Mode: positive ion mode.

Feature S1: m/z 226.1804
strong (>30%): 226.1800 [C13H24NO2+ (precursor)] 173.1324 [C13H17+] 163.1480 [C12H19+] 131.0854 [C10H11+] 107.0855 [C8H11+] 95.0855 [C7H11+] 93.0699 [C7H9+] 81.0700 [C6H9+]
medium (5-30%): 121.1010 [C9H13+] 79.0544 [C6H7+]
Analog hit: Brassylic acid | O=C(O)CCCCCCCCCCCC(=O)O | [M+H-H2O]+ | delta -0.9840 | +HN -O. That gives C13H24NO2+. Reads as O replaced by NH (such as acid to amide). The scaffold is a hypothesis. Retention 345 s.

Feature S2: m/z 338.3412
strong (>30%): 338.3410 [C22H44NO+ (precursor)] 321.3146 [C22H41O+] 303.3058 [C22H39+] 135.1167 [C10H15+] 121.1008 [C9H13+] 111.1167 [C8H15+] 97.1011 [C7H13+] 83.0856 [C6H11+] 81.0697 [C6H9+]
medium (5-30%): 95.0854 [C7H11+]
Ion formula C22H44NO+; adduct and structure open. Class: Fatty Acyls. Retention 347 s.

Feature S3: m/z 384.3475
strong (>30%): 338.3409 [C22H44NO+] 321.3146 [C22H41O+] 97.1011 [C7H13+] 81.0699 [C6H9+]
medium (5-30%): 303.3033 [C22H39+] 135.1163 [C10H15+] 111.1168 [C8H15+] 109.1011 [C8H13+] 95.0854 [C7H11+] 83.0856 [C6H11+]
Ion C23H46NO3+, likely [M+H]+ of C23H45NO3; structure open. Retention 348 s.
Ranked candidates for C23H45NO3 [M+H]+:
23-amino-23-oxotricosanoic acid, NC(=O)CCCCCCCCCCCCCCCCCCCCCC(=O)O 0.09
2-amino-8-oxotricosanoic acid, CCCCCCCCCCCCCCCC(=O)CCCCCC(N)C(=O)O 0.05
other 0.86

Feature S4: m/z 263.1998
strong (>30%): 263.2000 [C17H27O2+ (precursor)]
medium (5-30%): 235.1688 [C15H23O2+] 179.1063 [C11H15O2+] 151.0750 [C9H11O2+]
weak (<5%): 222.1604 221.1536 [C14H21O2+] 175.1115 [C12H15O+] 165.0907 [C10H13O2+] 133.0644 [C9H9O+] 123.0439 [C7H7O2+]
Ion formula C17H27O2+; adduct and structure open. Retention 349 s.

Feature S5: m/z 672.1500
strong (>30%): 672.1477 [C25H25F3N7O12+ (precursor)] 654.1368 [C25H23F3N7O11+] 412.0062
medium (5-30%): 636.1630 538.0517 [C21H14F2N3O12+] 536.1169 501.0488 [C18H12F3N4O10+]
weak (<5%): 600.0867 439.0331 197.1324
Best formula C25H24F3N7O12 as [M+H]+; not identified further. Retention 353 s.

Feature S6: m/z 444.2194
strong (>30%): 426.2092 [C25H32NO3S+] 208.0424 [C10H10NO2S+] 190.0319 [C10H8NOS+]
medium (5-30%): 444.2181 [C25H34NO4S+ (precursor)] 273.1846 [C18H25O2+] 178.0318 [C9H8NOS+] 120.0443 [C7H6NO+]
weak (<5%): 249.1856 237.1845 165.0910
Ion C25H34NO4S+, likely [M+H]+ of C25H33NO4S; structure open. Retention 367 s.

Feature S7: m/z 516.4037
strong (>30%): 516.4036 [C32H54NO4+ (precursor)] 498.3922 [C32H52NO3+] 474.3568 [C29H48NO4+] 446.3624 [C28H48NO3+] 428.3517 [C28H46NO2+] 414.3365 [C27H44NO2+]
medium (5-30%): 386.3427 [C26H44NO+] 344.2945 [C23H38NO+] 110.0600 [C6H8NO+] 83.0857 [C6H11+]
Best ion formula, uncertain: C32H54NO4+. Retention 367 s.

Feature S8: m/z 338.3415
strong (>30%): 338.3408 [C22H44NO+ (precursor)] 321.3153 [C22H41O+] 303.3043 [C22H39+] 135.1165 [C10H15+] 121.1010 [C9H13+] 109.1011 [C8H13+] 97.1011 [C7H13+] 95.0853 [C7H11+] 83.0856 [C6H11+] 81.0699 [C6H9+]
Ion formula C22H44NO+; adduct and structure open. May be an in-source fragment. Retention 369 s.

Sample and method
Sample origin: Pseudomonas
Mass spectrometer: Q Exactive
Study design: Bioactivity-guided fractionation of a crude Pseudomonas extract. The extract was separated by solid-phase extraction steps and numbered fractions, which were analysed by LC-MS/MS.
This injection: fraction: 20
Title: Fractions Pseudomonas
